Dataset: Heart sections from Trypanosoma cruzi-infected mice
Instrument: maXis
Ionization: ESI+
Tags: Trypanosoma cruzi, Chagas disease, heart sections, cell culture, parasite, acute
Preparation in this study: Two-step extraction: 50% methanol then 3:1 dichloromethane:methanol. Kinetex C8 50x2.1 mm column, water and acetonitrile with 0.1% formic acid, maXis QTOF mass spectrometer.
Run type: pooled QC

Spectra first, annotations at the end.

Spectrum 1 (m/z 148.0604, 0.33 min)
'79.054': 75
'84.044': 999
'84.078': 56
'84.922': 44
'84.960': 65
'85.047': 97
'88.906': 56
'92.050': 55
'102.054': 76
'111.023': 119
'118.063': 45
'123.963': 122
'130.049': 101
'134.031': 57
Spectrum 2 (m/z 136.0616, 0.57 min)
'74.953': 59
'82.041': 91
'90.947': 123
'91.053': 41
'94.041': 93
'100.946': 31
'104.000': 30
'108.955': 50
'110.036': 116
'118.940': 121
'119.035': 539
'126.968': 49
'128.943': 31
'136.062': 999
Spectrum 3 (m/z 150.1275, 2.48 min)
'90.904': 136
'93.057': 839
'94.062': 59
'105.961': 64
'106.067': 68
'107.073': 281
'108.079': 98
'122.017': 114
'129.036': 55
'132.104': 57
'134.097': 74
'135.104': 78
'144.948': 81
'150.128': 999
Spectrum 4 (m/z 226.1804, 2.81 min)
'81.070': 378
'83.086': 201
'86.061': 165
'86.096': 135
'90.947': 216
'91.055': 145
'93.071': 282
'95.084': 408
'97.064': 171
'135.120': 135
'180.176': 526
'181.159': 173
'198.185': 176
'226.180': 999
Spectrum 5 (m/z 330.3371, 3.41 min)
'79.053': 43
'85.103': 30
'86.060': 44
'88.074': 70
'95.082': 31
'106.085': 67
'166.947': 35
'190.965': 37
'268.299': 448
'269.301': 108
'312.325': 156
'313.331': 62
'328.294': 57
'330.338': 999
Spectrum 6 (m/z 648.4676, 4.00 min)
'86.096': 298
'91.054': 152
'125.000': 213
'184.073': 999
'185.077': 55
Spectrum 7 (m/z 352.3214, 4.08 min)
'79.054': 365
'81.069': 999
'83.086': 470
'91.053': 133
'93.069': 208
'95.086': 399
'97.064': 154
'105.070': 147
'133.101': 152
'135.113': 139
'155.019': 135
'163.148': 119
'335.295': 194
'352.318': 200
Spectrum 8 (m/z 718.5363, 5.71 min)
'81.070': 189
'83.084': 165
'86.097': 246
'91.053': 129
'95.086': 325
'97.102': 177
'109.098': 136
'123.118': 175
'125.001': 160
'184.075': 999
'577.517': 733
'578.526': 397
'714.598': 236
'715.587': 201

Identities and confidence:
1 (148.0604): C5H10NO4+; most likely C5H9NO4 as [M+H]+. No structure assigned. Class: Carboxylic acids and derivatives.
Peak assignments: m/z 84.044 C4H6NO+ loss of CH2O2 + H2O | m/z 102.054 C4H8NO2+ loss of CH2O2 | m/z 130.049 C5H8NO3+ loss of H2O
Chance of each structure for C5H9NO4 [M+H]+: 26% glutamic acid, NC(CCC(=O)O)C(=O)O | 13% 4-Hydroxyglutamate semialdehyde, NC(CC(O)C=O)C(=O)O | 3% NC(C=O)CC(O)C(=O)O (in silico) | 58% not listed
2 (136.0616): Composition C5H6N5+; not identified further. Class: Imidazopyrimidines.
Peak assignments: m/z 82.041 C3H4N3+ loss of C2H2N2 | m/z 94.041 C4H4N3+ loss of CH2N2 | m/z 119.035 C5H3N4+ loss of NH3 | m/z 136.062 precursor
3 (150.1275): Composition C10H16N+; not identified further.
Peak assignments: m/z 106.067 C7H8N+ loss of C3H8 | m/z 134.097 C9H12N+ loss of CH4 | m/z 150.128 precursor
4 (226.1804): Composition C13H24NO2+; not identified further.
Peak assignments: m/z 81.070 C6H9+ | m/z 83.086 C6H11+ | m/z 86.061 C4H8NO+ | m/z 86.096 C5H12N+ | m/z 91.055 C7H7+ | m/z 93.071 C7H9+ | m/z 95.084 C7H11+ | m/z 97.064 C6H9O+ | m/z 180.176 C12H22N+ loss of CH2O2 | m/z 181.159 C12H21O+ loss of CH3NO | m/z 198.185 C12H24NO+ loss of CO | m/z 226.180 precursor
5 (330.3371): Composition C20H44NO2+; not identified further.
Peak assignments: m/z 79.053 C6H7+ | m/z 85.103 C6H13+ | m/z 86.060 C4H8NO+ | m/z 88.074 C4H10NO+ | m/z 106.085 C4H12NO2+ | m/z 268.299 C18H38N+ loss of C2H6O2 | m/z 312.325 C20H42NO+ loss of H2O | m/z 330.338 precursor
6 (648.4676): Lipid PC 26:1 (C34H66NO8P, [M+H]+); chains and positions are not fixed.
Peak assignments: m/z 86.096 C5H12N+ | m/z 91.054 C7H7+ | m/z 125.000 C2H6O4P+ | m/z 184.073 C5H15NO4P+
7 (352.3214): Composition C22H42NO2+; not identified further.
Peak assignments: m/z 79.054 C6H7+ | m/z 81.069 C6H9+ | m/z 83.086 C6H11+ | m/z 91.053 C7H7+ | m/z 93.069 C7H9+ | m/z 95.086 C7H11+ | m/z 97.064 C6H9O+ | m/z 105.070 C8H9+ | m/z 133.101 C10H13+ | m/z 163.148 C12H19+ | m/z 335.295 C22H39O2+ loss of NH3 | m/z 352.318 precursor
8 (718.5363): Composition C39H77NO8P+; not identified further. Class: Glycerophospholipids.
Peak assignments: m/z 81.070 C6H9+ | m/z 86.097 C5H12N+ | m/z 91.053 C7H7+ | m/z 95.086 C7H11+ | m/z 97.102 C7H13+ | m/z 123.118 C9H15+ | m/z 125.001 C2H6O4P+ | m/z 577.517 C37H69O4+ | m/z 578.526 C33H73NO4P+
